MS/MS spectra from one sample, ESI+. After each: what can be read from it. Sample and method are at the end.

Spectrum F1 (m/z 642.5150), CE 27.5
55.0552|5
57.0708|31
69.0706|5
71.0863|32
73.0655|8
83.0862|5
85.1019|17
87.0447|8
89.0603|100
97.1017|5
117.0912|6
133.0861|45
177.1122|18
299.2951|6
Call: Likely formula C33H68O10 ([M+NH4]+, ion C33H72NO10+). Likely class: Organooxygen compounds. (p = 0.97).
Structure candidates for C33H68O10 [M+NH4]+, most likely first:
  CCCCCCCCCCCCCCCOCCOCCOCCOCCOCCOCCOCCOCCOCCO: 0.30
  not listed: 0.70
Peak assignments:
  55.0552 = C4H7+
  57.0708 = C4H9+
  69.0706 = C5H9+
  71.0863 = C5H11+
  73.0655 = C4H9O+
  83.0862 = C6H11+
  85.1019 = C6H13+
  87.0447 = C4H7O2+
  89.0603 = C4H9O2+
  97.1017 = C7H13+
  117.0912 = C6H13O2+
  133.0861 = C6H13O3+
  177.1122 = C8H17O4+
  299.2951 = C19H39O2+

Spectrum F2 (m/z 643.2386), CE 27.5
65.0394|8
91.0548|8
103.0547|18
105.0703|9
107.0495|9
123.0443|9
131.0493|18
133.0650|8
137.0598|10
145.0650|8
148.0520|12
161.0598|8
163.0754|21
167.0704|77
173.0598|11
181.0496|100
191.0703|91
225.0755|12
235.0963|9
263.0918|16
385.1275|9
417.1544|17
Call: Level 3: C33H38O13 | [M+H]+ | HDPP-syringaresinol or isomer | c1(OC)cc(C(=O)C(CO)Oc2c(OC)cc(C3OCC4C(c5cc(OC)c(O)c(OC)c5)OCC34)cc2OC)cc(OC)c1O.
Peak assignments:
  103.0547 = C8H7+
  107.0495 = C7H7O+
  123.0443 = C7H7O2+
  131.0493 = C9H7O+
  133.0650 = C9H9O+
  137.0598 = C8H9O2+
  145.0650 = C10H9O+
  148.0520 = C9H8O2+•
  161.0598 = C10H9O2+
  163.0754 = C10H11O2+
  167.0704 = C9H11O3+
  173.0598 = C11H9O2+
  181.0496 = C9H9O4+
  191.0703 = C11H11O3+
  225.0755 = C11H13O5+
  235.0963 = C13H15O4+
  263.0918 = C14H15O5+
  417.1544 = C22H25O8+

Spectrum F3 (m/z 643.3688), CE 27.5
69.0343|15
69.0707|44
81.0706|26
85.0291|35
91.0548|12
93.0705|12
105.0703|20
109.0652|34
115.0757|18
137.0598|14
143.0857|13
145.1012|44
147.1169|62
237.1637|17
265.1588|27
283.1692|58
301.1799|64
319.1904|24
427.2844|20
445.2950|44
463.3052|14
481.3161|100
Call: Likely formula C33H54O12 ([M+H]+, ion C33H55O12+). Likely class: Steroids and steroid derivatives. (p = 0.93).
Peak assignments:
  69.0343 = C4H5O+
  69.0707 = C5H9+
  81.0706 = C6H9+
  85.0291 = C4H5O2+
  91.0548 = C7H7+
  93.0705 = C7H9+
  105.0703 = C8H9+
  109.0652 = C7H9O+
  115.0757 = C6H11O2+
  137.0598 = C8H9O2+
  143.0857 = C11H11+
  145.1012 = C11H13+
  147.1169 = C11H15+
  237.1637 = C18H21+
  265.1588 = C19H21O+
  283.1692 = C19H23O2+
  301.1799 = C19H25O3+
  319.1904 = C19H27O4+
  445.2950 = C27H41O5+
  463.3052 = C27H43O6+
  481.3161 = C27H45O7+

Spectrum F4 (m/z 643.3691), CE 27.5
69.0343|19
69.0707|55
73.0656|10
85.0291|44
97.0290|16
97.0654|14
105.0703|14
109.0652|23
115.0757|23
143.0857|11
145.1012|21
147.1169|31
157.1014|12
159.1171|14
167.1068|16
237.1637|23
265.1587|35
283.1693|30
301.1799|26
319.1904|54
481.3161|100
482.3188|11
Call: Likely formula C33H54O12 ([M+H]+, ion C33H55O12+). (p = 0.95).
Peak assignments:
  69.0343 = C4H5O+
  69.0707 = C5H9+
  73.0656 = C4H9O+
  85.0291 = C4H5O2+
  97.0290 = C5H5O2+
  97.0654 = C6H9O+
  105.0703 = C8H9+
  109.0652 = C7H9O+
  115.0757 = C6H11O2+
  143.0857 = C11H11+
  145.1012 = C11H13+
  147.1169 = C11H15+
  157.1014 = C12H13+
  159.1171 = C12H15+
  167.1068 = C10H15O2+
  237.1637 = C18H21+
  265.1587 = C19H21O+
  283.1693 = C19H23O2+
  301.1799 = C19H25O3+
  319.1904 = C19H27O4+
  481.3161 = C27H45O7+

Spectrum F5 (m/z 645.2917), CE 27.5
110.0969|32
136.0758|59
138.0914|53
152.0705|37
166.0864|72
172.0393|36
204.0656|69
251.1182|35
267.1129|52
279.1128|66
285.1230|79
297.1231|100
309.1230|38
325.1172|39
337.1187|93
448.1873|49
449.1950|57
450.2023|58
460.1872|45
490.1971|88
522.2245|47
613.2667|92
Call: Likely formula C35H40N4O8 ([M+H]+, ion C35H41N4O8+). Likely class: Tetrapyrroles and derivatives. (p = 0.98).
Structure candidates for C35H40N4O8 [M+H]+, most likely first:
  C=CC1=C(C)C(Cc2[nH]c(C3c4[nH]c(Cc5[nH]c(C=O)c(C)c5CCO)c(C)c4C(=O)C3C(=O)OC)c(CCC(=O)O)c2C)NC1=O: 0.43
  not listed: 0.57
Peak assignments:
  110.0969 = C7H12N+
  136.0758 = C8H10NO+
  138.0914 = C8H12NO+
  152.0705 = C8H10NO2+
  166.0864 = C9H12NO2+
  172.0393 = C10H6NO2+
  204.0656 = C11H10NO3+
  251.1182 = C16H15N2O+
  267.1129 = C16H15N2O2+
  279.1128 = C17H15N2O2+
  297.1231 = C17H17N2O3+
  325.1172 = C15H19NO7+•
  337.1187 = C19H17N2O4+
  448.1873 = C25H26N3O5+
  449.1950 = C25H27N3O5+•
  450.2023 = C25H28N3O5+
  460.1872 = C26H26N3O5+
  490.1971 = C27H28N3O6+
  522.2245 = C28H32N3O7+
  613.2667 = C34H37N4O7+ (CH4O lost)

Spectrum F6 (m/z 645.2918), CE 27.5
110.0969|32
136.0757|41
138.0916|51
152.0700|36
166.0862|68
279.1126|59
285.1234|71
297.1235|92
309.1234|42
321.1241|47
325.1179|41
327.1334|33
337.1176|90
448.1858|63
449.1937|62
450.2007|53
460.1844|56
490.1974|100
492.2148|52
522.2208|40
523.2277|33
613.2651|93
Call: Likely formula C35H40N4O8 ([M+H]+, ion C35H41N4O8+). Likely class: Tetrapyrroles and derivatives. (p = 0.98).
Structure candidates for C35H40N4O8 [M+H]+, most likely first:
  C=CC1=C(C)C(Cc2[nH]c(C3c4[nH]c(Cc5[nH]c(C=O)c(C)c5CCO)c(C)c4C(=O)C3C(=O)OC)c(CCC(=O)O)c2C)NC1=O: 0.43
  not listed: 0.57
Peak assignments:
  110.0969 = C7H12N+
  136.0757 = C8H10NO+
  138.0916 = C8H12NO+
  166.0862 = C9H12NO2+
  279.1126 = C17H15N2O2+
  285.1234 = C16H17N2O3+
  297.1235 = C17H17N2O3+
  309.1234 = C18H17N2O3+
  321.1241 = C19H17N2O3+
  448.1858 = C22H28N2O8+•
  449.1937 = C22H29N2O8+
  450.2007 = C22H30N2O8+•
  460.1844 = C23H28N2O8+•
  490.1974 = C27H28N3O6+
  492.2148 = C27H30N3O6+

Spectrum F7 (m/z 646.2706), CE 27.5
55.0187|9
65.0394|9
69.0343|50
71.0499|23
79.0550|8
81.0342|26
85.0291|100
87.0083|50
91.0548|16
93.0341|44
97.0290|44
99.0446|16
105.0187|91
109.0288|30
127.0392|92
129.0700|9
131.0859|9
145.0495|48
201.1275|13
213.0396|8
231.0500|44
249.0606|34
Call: Likely formula C29H40O15 ([M+NH4]+, ion C29H44NO15+). (p = 0.97).
Peak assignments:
  55.0187 = C3H3O+
  65.0394 = C5H5+
  69.0343 = C4H5O+
  71.0499 = C4H7O+
  79.0550 = C6H7+
  81.0342 = C5H5O+
  85.0291 = C4H5O2+
  87.0083 = C3H3O3+
  91.0548 = C7H7+
  93.0341 = C6H5O+
  97.0290 = C5H5O2+
  99.0446 = C5H7O2+
  105.0187 = C3H5O4+
  109.0288 = C6H5O2+
  127.0392 = C6H7O3+
  129.0700 = C10H9+
  131.0859 = C10H11+
  145.0495 = C6H9O4+
  201.1275 = C14H17O+
  213.0396 = C9H9O6+
  231.0500 = C9H11O7+
  249.0606 = C9H13O8+

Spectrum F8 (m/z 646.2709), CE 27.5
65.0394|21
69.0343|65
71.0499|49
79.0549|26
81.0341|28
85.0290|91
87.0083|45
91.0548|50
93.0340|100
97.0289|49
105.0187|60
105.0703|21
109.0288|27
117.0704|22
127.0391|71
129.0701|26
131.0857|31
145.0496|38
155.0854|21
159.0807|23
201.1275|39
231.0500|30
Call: Likely formula C29H40O15 ([M+NH4]+, ion C29H44NO15+). (p = 0.96).
Peak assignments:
  65.0394 = C5H5+
  69.0343 = C4H5O+
  71.0499 = C4H7O+
  79.0549 = C6H7+
  81.0341 = C5H5O+
  85.0290 = C4H5O2+
  87.0083 = C3H3O3+
  91.0548 = C7H7+
  93.0340 = C6H5O+
  97.0289 = C5H5O2+
  105.0187 = C3H5O4+
  105.0703 = C8H9+
  109.0288 = C6H5O2+
  117.0704 = C9H9+
  127.0391 = C6H7O3+
  129.0701 = C10H9+
  131.0857 = C10H11+
  145.0496 = C6H9O4+
  155.0854 = C12H11+
  159.0807 = C11H11O+
  201.1275 = C14H17O+
  231.0500 = C9H11O7+

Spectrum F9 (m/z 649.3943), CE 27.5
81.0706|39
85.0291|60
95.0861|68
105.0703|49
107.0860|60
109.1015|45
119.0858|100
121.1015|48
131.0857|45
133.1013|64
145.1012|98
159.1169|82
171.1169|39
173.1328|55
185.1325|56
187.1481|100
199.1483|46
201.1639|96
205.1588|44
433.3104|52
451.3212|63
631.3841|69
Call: Likely formula C36H56O10 ([M+H]+, ion C36H57O10+). (p = 0.75).
Peak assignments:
  81.0706 = C6H9+
  85.0291 = C4H5O2+
  95.0861 = C7H11+
  105.0703 = C8H9+
  107.0860 = C8H11+
  109.1015 = C8H13+
  119.0858 = C9H11+
  121.1015 = C9H13+
  131.0857 = C10H11+
  133.1013 = C10H13+
  145.1012 = C11H13+
  159.1169 = C12H15+
  171.1169 = C13H15+
  173.1328 = C13H17+
  185.1325 = C14H17+
  187.1481 = C14H19+
  199.1483 = C15H19+
  201.1639 = C15H21+
  205.1588 = C14H21O+
  451.3212 = C30H43O3+
  631.3841 = C36H55O9+ (H2O lost)

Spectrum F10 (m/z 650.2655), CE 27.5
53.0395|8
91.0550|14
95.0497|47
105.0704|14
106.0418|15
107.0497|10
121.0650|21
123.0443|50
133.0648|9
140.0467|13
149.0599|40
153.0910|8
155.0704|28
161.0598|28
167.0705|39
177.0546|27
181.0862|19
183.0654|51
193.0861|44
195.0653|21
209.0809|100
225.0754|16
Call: Likely formula C28H40O16 ([M+NH4]+, ion C28H44NO16+). (p = 0.98).
Peak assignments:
  53.0395 = C4H5+
  91.0550 = C7H7+
  95.0497 = C6H7O+
  105.0704 = C8H9+
  106.0418 = C7H6O+•
  107.0497 = C7H7O+
  121.0650 = C8H9O+
  123.0443 = C7H7O2+
  133.0648 = C9H9O+
  140.0467 = C7H8O3+•
  149.0599 = C9H9O2+
  153.0910 = C9H13O2+
  155.0704 = C8H11O3+
  161.0598 = C10H9O2+
  167.0705 = C9H11O3+
  177.0546 = C10H9O3+
  181.0862 = C10H13O3+
  183.0654 = C9H11O4+
  193.0861 = C11H13O3+
  195.0653 = C10H11O4+
  209.0809 = C11H13O4+
  225.0754 = C11H13O5+

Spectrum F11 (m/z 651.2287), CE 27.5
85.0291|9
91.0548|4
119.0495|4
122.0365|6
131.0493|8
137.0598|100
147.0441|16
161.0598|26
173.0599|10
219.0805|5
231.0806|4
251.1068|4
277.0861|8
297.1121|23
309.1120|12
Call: Composition C31H39O15+; not identified further. (p = 0.98).
Peak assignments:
  85.0291 = C4H5O2+
  91.0548 = C7H7+
  119.0495 = C8H7O+
  131.0493 = C9H7O+
  137.0598 = C8H9O2+
  147.0441 = C9H7O2+
  161.0598 = C10H9O2+
  173.0599 = C11H9O2+
  219.0805 = C16H11O+
  231.0806 = C17H11O+
  251.1068 = C17H15O2+
  277.0861 = C18H13O3+
  297.1121 = C18H17O4+
  309.1120 = C19H17O4+

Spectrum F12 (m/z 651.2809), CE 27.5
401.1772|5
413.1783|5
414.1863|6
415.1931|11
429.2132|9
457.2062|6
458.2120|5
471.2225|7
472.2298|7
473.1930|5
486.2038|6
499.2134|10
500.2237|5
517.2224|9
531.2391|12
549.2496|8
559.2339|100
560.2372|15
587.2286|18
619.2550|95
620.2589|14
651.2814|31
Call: Likely formula C37H38N4O7 ([M+H]+, ion C37H39N4O7+). Likely class: Tetrapyrroles and derivatives. (p = 0.96).
Structure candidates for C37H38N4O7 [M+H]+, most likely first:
  Petasiphyll A, C=Cc1c(C)c2cc3nc(c4c5[nH]c(cc6nc(cc1[nH]2)C(C=O)=C6CC)c(C)c5C(=O)C4(OC)C(=O)OC)C(CCC(=O)OC)C3C: 0.13
  C=Cc1c(C)c2cc3nc(c(C(=O)C(=O)OC)c4nc(cc5[nH]c(cc1[nH]2)c(C)c5CC)C(C)=C4C(=O)OC)C(CCC(=O)OC)=C3C (in silico): 0.05
  not listed: 0.82
Peak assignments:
  401.1772 = C27H21N4+
  414.1863 = C30H24NO+
  415.1931 = C28H23N4+
  429.2132 = C22H29N4O5+
  458.2120 = C32H28NO2+
  472.2298 = C33H30NO2+
  486.2038 = C28H28N3O5+
  500.2237 = C34H30NO3+
  517.2224 = C31H33O7+
  549.2496 = C33H33N4O4+
  559.2339 = C34H31N4O4+ (C3H8O3 lost)
  587.2286 = C35H31N4O5+ (C2H8O2 lost)
  619.2550 = C36H35N4O6+ (CH4O lost)
  651.2814 = C37H39N4O7+ precursor

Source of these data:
Species named by the depositors: Platycodon grandiflorus
MS platform: Q Exactive
Data set: Reference metabolome of Platycodon grandiflorus, several tissues, redundant spectra removed
